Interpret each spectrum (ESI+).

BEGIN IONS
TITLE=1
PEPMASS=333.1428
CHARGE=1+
301.116 23
284.110 60
283.106 357 C16H15N2O3+ (loss of CH6O2)
268.084 21
256.114 39
255.112 257 C15H15N2O2+ (loss of C2H6O3)
242.099 182
241.096 999 C14H13N2O2+ (loss of C3H8O3)
240.089 164
229.096 139 C13H13N2O2+
227.117 107 C14H15N2O+
227.080 67 C13H11N2O2+
226.072 329 C10H12NO5+
225.067 34
214.103 30
213.101 170 C13H13N2O+
212.096 56
210.094 33
209.106 21
198.082 38
END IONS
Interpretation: C17H21N2O5+; most likely C17H20N2O5 as [M+H]+. No structure assigned. Estimated probability 0.93. Retention 221 s.

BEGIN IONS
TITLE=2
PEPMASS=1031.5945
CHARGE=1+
996.576 32
995.573 49 C52H87N2O12S2+ (loss of 2 H2O)
514.282 32
500.287 38
499.288 125
498.286 444
496.272 48
482.278 22
481.279 74
480.276 263
478.261 58
464.268 87
463.269 288
462.265 999
338.254 51
337.251 184
208.063 102 C7H14NO4S+
END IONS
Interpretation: Ion formula C52H91N2O14S2+; adduct and structure open. Likely class: Steroids and steroid derivatives. Estimated probability 1.00. Retention 235 s.
Chance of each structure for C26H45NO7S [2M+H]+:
- Taurocholic acid, CC(CCC(=O)NCCS(=O)(=O)O)C1CCC2C3C(O)CC4CC(O)CCC4(C)C3CC(O)C12C, p=0.30
- CC1CC(O)CC2CC(O)C3C(CC(O)C4(C)C(C(C)CCC(=O)NCCS(=O)(=O)O)CCC34)C12, p=0.03
- not listed, p=0.67

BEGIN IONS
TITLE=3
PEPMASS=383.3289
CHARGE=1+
383.331 219 C27H43O+ (precursor)
366.320 260
365.318 999 C27H41+ (loss of H2O)
281.224 458 C21H29+
257.225 249 C19H29+
255.208 386 C19H27+
254.204 324
253.195 313 C19H25+
239.179 228 C18H23+
227.179 442 C17H23+
215.180 285 C16H23+
213.164 419 C16H21+
201.165 294 C15H21+
199.148 339 C15H19+
187.147 213 C14H19+
173.132 359 C13H17+
161.131 270 C12H17+
159.116 490 C12H15+
147.117 330 C11H15+
145.100 409 C11H13+
109.101 221 C8H13+
107.087 219 C8H11+
END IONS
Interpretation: Ion formula C27H43O+; adduct and structure open. Likely class: Steroids and steroid derivatives. Possibly formed in the source. Estimated probability 1.00. Retention 322 s.

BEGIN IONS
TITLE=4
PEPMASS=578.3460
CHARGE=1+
576.296 102
576.242 84
575.306 145
575.273 89
560.356 58
556.275 60
556.227 57
555.247 66
544.329 144
543.327 322
543.277 103
542.325 999
542.200 70
539.246 93
538.236 120
463.315 91
417.327 62
201.154 90
175.148 76 C13H19+
150.005 71
148.005 999
142.936 266
END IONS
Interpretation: Ion formula C30H53NNaO6S+; adduct and structure open. Estimated probability 0.91. Retention 345 s.

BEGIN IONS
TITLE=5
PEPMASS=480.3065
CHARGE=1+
365.319 39
340.292 145
339.286 529 C21H39O3+
308.298 90
255.209 50 C19H27+
187.150 33
184.073 999 C5H15NO4P+
175.160 30
173.130 35
173.018 29
161.135 86
155.012 46
147.115 42
135.117 60 C10H15+
133.103 35
126.011 30
125.000 243 C2H6O4P+
107.085 39
105.111 32
104.108 739 C5H14NO+
98.984 40 H4O4P+
95.088 51
END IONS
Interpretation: Ion formula C23H47NO7P+; adduct and structure open. Likely class: Glycerophospholipids. Estimated probability 1.00. Retention 361 s.

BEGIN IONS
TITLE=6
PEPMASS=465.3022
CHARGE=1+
465.304 642 C27H45O4S+ (precursor)
367.330 342
257.228 279
243.208 341 C18H27+
229.196 262 C17H25+
216.181 196
215.178 999 C16H23+
203.178 507 C15H23+
201.163 509 C15H21+
189.162 416 C14H21+
187.145 306
175.151 284 C10H23S+
161.133 572 C12H17+
149.132 320 C11H17+
147.116 516 C11H15+
135.117 304 C10H15+
133.101 391 C10H13+
121.103 292 C9H13+
119.086 209 C9H11+
109.103 458
107.087 211 C8H11+
105.071 202 C8H9+
END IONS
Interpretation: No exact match. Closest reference: 5beta-Cholestane-3alpha,7alpha,26-triol, CC(CO)CCCC(C)C1CCC2C3C(O)CC4CC(O)CCC4(C)C3CCC12C ([M+H-2H2O]+ 385.3465), shifted by +79.9568 (+O3S). That gives C27H45O4S+. Suggests sulfate added. The formula is firmer than the structure. Retention 365 s.

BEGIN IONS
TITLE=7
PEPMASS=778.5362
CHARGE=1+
778.542 161 C44H77NO8P+ (precursor)
722.476 72 C40H69NO8P+ (loss of C4H8)
721.485 47 C41H70O8P+ (loss of C3H7N)
721.448 52
720.459 69 C40H67NO8P+ (loss of C4H10)
720.415 28
719.453 100
599.506 47 C39H67O4+
598.494 34
597.469 52
596.468 79
595.472 171
577.501 28
574.482 45
573.479 154
479.341 48
185.079 69 C9H13O4+
184.073 999 C5H15NO4P+
184.031 39
164.993 79 C4H6O5P+
146.981 557
125.000 27
END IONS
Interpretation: Lipid PC 36:6 (C44H76NO8P, [M+H]+); chains and positions are not fixed. Estimated probability 0.95. Retention 430 s.

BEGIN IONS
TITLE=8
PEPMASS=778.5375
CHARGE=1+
778.543 147 C44H77NO8P+ (precursor)
723.497 39
722.505 29
722.465 29
721.470 86
720.471 103
719.458 158 C41H68O8P+ (loss of C3H9N)
599.499 30
598.483 50
597.480 125
596.471 118
595.464 313
577.488 27
575.489 54
574.495 52
573.492 142
463.237 28
185.073 39
184.073 999 C5H15NO4P+
173.143 29
146.980 520
125.002 40
END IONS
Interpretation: Lipid PC 36:6 (C44H76NO8P, [M+H]+); chains and positions are not fixed. Estimated probability 0.96. Retention 431 s.

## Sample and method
Source given for the study: animalia
MS platform: maXis
Preparation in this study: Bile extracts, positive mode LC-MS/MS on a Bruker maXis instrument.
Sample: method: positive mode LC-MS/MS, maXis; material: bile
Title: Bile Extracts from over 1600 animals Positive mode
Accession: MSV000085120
